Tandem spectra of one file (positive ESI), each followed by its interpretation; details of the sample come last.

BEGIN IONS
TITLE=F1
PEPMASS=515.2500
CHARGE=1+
191.143 100 C13H19O+
133.101 80 C10H13+
137.096 39 C9H13O+
135.117 26 C10H15+
127.039 24
107.085 24 C8H11+
103.039 20
109.101 19 C8H13+
211.169 16
85.028 16 C4H5O2+
END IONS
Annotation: Level 3: related to the [M+H]+ ion of a known compound, CC1=C(C=CC(C)OC2OC(CO)C(O)C(O)C2OC2OCC(O)(CO)C2O)C(C)(C)CC(=O)C1, with +C (+12.0000 Da). Likely C25H38O11, observed as [M+H]+. The scaffold is a hypothesis. Eluted at 179 s.

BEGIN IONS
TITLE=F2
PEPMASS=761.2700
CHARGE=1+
181.049 100 C9H9O4+
182.053 11
167.070 11 C9H11O3+
81.034 8 C5H5O+
199.060 6 C9H11O5+
330.115 5
205.086 4 C12H13O3+
155.070 4 C8H11O3+
95.049 4
83.049 4
END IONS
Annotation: The ion is C37H45O17+. Eluted at 190 s.

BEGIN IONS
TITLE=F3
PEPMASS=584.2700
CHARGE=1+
181.049 100 C9H9O4+
189.127 36 C13H17O+
341.147 21
147.117 12 C11H15+
182.053 8
199.060 8 C9H11O5+
145.101 7 C11H13+
343.102 7 C15H19O9+
190.131 6
155.070 4 C8H11O3+
END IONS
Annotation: The ion is C28H42NO12+. Eluted at 173 s.

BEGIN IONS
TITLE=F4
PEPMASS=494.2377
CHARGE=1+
297.147 100 C19H21O3+
279.137 93
151.039 37 C8H7O3+
237.091 28 C16H13O2+
298.151 24
280.140 23
223.075 21 C15H11O2+
99.080 17 C6H11O+
211.075 15 C14H11O2+
251.106 14 C17H15O2+
END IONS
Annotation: Ion C25H36NO9+, likely [M+NH4]+ of C25H32O9; structure open. Eluted at 172 s.

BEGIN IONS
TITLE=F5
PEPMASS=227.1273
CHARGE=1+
111.044 100 C6H7O2+
181.122 73 C11H17O2+ loss of CH2O2
163.111 72 C11H15O+ loss of CH2O2 + H2O
153.127 60 C10H17O+ loss of C2H2O3
191.107 49 C12H15O2+ loss of 2 H2O
121.101 45
149.096 41
83.049 35 C5H7O+
107.085 33 C8H11+
67.054 33 C5H7+
END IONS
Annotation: The ion is C12H19O4+. Possibly formed in the source. Eluted at 174 s.

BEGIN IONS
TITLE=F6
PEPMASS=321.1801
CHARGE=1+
168.102 100 C9H14NO2+
150.091 77 C9H12NO+
178.086 58 C10H12NO2+
108.081 57 C7H10N+
126.091 44 C7H12NO+
275.175 32 C16H23N2O2+ loss of CH2O2
196.097 28 C10H14NO3+
303.169 27 C17H23N2O3+ loss of H2O
136.076 18 C8H10NO+
83.086 18 C6H11+
END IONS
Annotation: Ion C17H25N2O4+, likely [M+H]+ of C17H24N2O4; structure open. Eluted at 182 s.

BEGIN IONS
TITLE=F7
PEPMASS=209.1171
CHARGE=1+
111.044 100 C6H7O2+ loss of C6H10O
149.060 59 C9H9O2+ loss of C3H8O
163.111 57 C11H15O+ loss of CH2O2
191.107 51 C12H15O2+ loss of H2O
83.049 51 C5H7O+
107.085 41 C8H11+
93.070 40 C7H9+
111.080 40 C7H11O+ loss of C5H6O2
145.101 36 C11H13+ loss of CH2O2 + H2O
135.117 32 C10H15+ loss of C2H2O3
END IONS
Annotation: The ion is C12H17O3+. Eluted at 173 s.

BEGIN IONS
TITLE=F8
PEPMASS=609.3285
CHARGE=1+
466.233 100 C26H32N3O5+
467.238 55
591.317 24 C33H43N4O6+ loss of H2O
468.247 22 C26H34N3O5+
343.165 21 C19H23N2O4+
344.172 19
299.138 14 C17H19N2O3+
359.159 13 C19H23N2O5+
592.319 12
360.164 11
END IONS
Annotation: Ion C33H45N4O7+, likely [M+H]+ of C33H44N4O7; structure open. Class: Tetrapyrroles and derivatives. Eluted at 175 s.

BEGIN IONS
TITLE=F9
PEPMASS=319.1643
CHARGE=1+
166.086 100 C9H12NO2+
148.076 89 C9H10NO+
194.081 51 C10H12NO3+
273.159 26 C16H21N2O2+ loss of CH2O2
301.153 15 C17H21N2O3+ loss of H2O
167.090 11
149.079 9
195.085 6
274.162 6
124.076 5 C7H10NO+
END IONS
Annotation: The ion is C17H23N2O4+. Eluted at 174 s.

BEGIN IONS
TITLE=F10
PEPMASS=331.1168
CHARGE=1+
253.085 100 C16H13O3+ loss of C2H6O3
331.116 83 C18H19O6+ precursor
137.060 78 C8H9O2+
225.091 52 C15H13O2+
161.059 52 C10H9O2+
167.070 38 C9H11O3+
285.111 37 C17H17O4+ loss of CH2O2
313.106 28 C18H17O5+ loss of H2O
254.094 25
221.059 24 C15H9O2+
END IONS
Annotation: Tentative composition C18H19O6+. Eluted at 182 s.

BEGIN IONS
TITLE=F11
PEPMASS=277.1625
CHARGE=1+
125.096 100
97.101 67 C7H13+
203.128 57 C10H19O4+ loss of C3H6O2
259.153 37 C13H23O5+ loss of H2O
107.085 29 C8H11+
189.112 28 C9H17O4+ loss of C4H8O2
135.080 23 C9H11O+
227.127 23 C12H19O4+ loss of CH6O2
83.085 20 C6H11+
153.091 18
END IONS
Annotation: Ion C13H25O6+, likely [M+H]+ of C13H24O6; structure open. Eluted at 192 s.
Structure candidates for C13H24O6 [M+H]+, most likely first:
  9-O-(2,3-dihydroxypropyl) 1-O-methyl nonanedioate, COC(=O)CCCCCCCC(=O)OCC(O)CO (in silico), p=0.14
  something else, p=0.86

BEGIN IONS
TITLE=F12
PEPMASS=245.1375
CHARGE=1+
121.101 100
149.096 96
245.137 93 C12H21O5+ precursor
181.122 61 C11H17O2+ loss of CH2O2 + H2O
227.131 46
163.112 45 C11H15O+ loss of CH6O4
139.112 43 C9H15O+
107.085 34 C8H11+
131.086 33 C10H11+
93.070 31 C7H9+
END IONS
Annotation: Ion C12H21O5+, likely [M+H]+ of C12H20O5; structure open. Eluted at 177 s.

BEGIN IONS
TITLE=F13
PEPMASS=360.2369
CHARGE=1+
181.049 100 C9H9O4+
59.049 47 C3H7O+
125.096 39
107.085 38 C8H11+
109.065 35 C7H9O+
99.044 33 C5H7O2+
95.085 31 C7H11+
93.070 29 C7H9+
123.080 27
81.070 27 C6H9+
END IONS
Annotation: The ion is C18H34NO6+. Eluted at 189 s.

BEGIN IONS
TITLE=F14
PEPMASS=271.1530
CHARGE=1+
133.101 100 C10H13+
151.112 62 C10H15O+
109.101 51 C8H13+
271.153 41 C14H23O5+ precursor
107.085 28 C8H11+
81.070 23 C6H9+
91.054 22 C7H7+
105.070 19 C8H9+
67.054 18 C5H7+
253.143 15 C14H21O4+ loss of H2O
END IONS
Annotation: The ion is C14H23O5+. Eluted at 187 s.

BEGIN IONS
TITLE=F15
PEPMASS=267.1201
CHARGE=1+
267.120 100 C12H20NaO5+ precursor
99.044 12 C5H7O2+
95.085 10 C7H11+
81.070 9 C6H9+
209.117 9 C12H17O3+ loss of H3NaO2
249.148 9
119.086 9 C9H11+
123.080 9
93.070 9 C7H9+
107.085 9 C8H11+
END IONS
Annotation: The ion is C12H20NaO5+. This ion alone may not settle the call. Eluted at 193 s.

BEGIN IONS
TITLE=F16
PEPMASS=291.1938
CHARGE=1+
147.117 100 C11H15+
166.086 79
197.117 69 C11H17O3+ loss of C7H10
99.044 69 C5H7O2+
135.080 55 C9H11O+
137.096 44 C9H13O+
133.101 44 C10H13+
215.146 34
145.101 33 C11H13+
229.143 33
END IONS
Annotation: Ion C18H27O3+, likely [M+H]+ of C18H26O3; structure open. Eluted at 189 s.

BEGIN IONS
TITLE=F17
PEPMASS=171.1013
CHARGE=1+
83.086 100 C6H11+ loss of C3H4O3
55.055 43 C4H7+
69.070 27 C5H9+
111.080 20 C7H11O+ loss of C2H4O2
148.977 10
84.089 8
93.070 8 C7H9+ loss of C2H6O3
89.071 6
95.085 6 C7H11+ loss of C2H4O3
55.018 5 C3H3O+
END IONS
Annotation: The ion is C9H15O3+. Eluted at 178 s.

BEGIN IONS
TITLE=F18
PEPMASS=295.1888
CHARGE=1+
195.102 100 C11H15O3+
167.106 89 C10H15O2+
183.102 87 C10H15O3+
153.091 83 C9H13O2+
209.117 78 C12H17O3+ loss of C5H10O
125.096 77
151.112 65 C10H15O+
109.065 64 C7H9O+
111.080 63 C7H11O+
107.085 63 C8H11+
END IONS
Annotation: The ion is C17H27O4+. Eluted at 187 s.

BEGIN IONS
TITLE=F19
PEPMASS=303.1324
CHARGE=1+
285.122 100 C16H17N2O3+ loss of H2O
180.102 94 C10H14NO2+
257.128 69 C15H17N2O2+ loss of CH2O2
243.113 24 C14H15N2O2+ loss of C2H4O2
124.076 22 C7H10NO+
286.126 20
137.060 16 C8H9O2+
303.131 14 C16H19N2O4+ precursor
258.132 12
181.105 11
END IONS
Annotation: The ion is C16H19N2O4+. Eluted at 179 s.

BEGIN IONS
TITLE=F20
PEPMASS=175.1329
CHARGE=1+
97.101 100 C7H13+ loss of C2H6O3
125.096 60
55.055 42 C4H7+
83.086 34 C6H11+ loss of C3H8O3
107.085 23 C8H11+ loss of CH8O3
128.951 22
146.961 18
79.054 14 C6H7+ loss of C3H12O3
81.070 11 C6H9+ loss of C3H10O3
135.945 11
END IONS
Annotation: Ion C9H19O3+, likely [M+H]+ of C9H18O3; structure open. Eluted at 184 s.

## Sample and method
Sample origin: Homo sapiens
MS platform: Q Exactive
Preparation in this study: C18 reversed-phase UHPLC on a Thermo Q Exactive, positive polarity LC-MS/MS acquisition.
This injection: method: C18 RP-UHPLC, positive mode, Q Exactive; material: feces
Title: ONR HumanStudy
Tags: Sleep
